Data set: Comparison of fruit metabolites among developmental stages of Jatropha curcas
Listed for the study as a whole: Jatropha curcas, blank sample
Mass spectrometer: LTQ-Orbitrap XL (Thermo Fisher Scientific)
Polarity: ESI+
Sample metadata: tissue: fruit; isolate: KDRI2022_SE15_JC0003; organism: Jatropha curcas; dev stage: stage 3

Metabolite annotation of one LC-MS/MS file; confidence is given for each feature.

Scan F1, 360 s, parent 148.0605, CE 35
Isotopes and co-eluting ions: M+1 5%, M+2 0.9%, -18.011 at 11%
strong (>30%): 130.049 [C5H8NO3+ (H2O lost)]
medium (5-30%): 131.087 102.021
weak (<5%): 84.021
Annotation: Ion formula C5H10NO4+; adduct and structure open. (p = 1.00).
Ranked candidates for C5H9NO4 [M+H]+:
- glutamic acid, NC(CCC(=O)O)C(=O)O: 0.26
- not listed: 0.74

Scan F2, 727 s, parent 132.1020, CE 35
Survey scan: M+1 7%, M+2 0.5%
strong (>30%): 86.061 [C4H8NO+ (C2H6O lost)]
Annotation: Ion formula C6H14NO2+; adduct and structure open. (p = 0.90)

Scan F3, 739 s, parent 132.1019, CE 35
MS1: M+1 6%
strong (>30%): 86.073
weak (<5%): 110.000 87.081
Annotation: Ion formula C6H14NO2+; adduct and structure open. (p = 0.98)

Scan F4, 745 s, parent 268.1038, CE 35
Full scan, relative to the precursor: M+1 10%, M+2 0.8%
strong (>30%): 136.062 [C5H6N5+]
medium (5-30%): 137.114
Annotation: Ion formula C10H14N5O4+; adduct and structure open. (p = 0.99).
Ranked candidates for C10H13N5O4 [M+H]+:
- Adenosine, Nc1ncnc2c1ncn2C1OC(CO)C(O)C1O: 0.06
- 2-(hydroxymethyl)-5-(2-imino-1H-purin-9-yl)oxolane-3,4-diol, N=c1nc2c(c[nH]1)ncn2C1OC(CO)C(O)C1O: 0.06
- 2-(6-aminopurin-9-yl)oxane-3,4,5-triol, Nc1ncnc2c1ncn2C1OCC(O)C(O)C1O: 0.03
- not listed: 0.85

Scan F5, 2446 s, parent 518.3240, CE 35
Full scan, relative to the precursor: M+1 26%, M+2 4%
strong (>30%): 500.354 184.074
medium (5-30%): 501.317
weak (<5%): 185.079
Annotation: Ion formula C26H49NO7P+; adduct and structure open. Likely class: Glycerophospholipids. (p = 0.97)
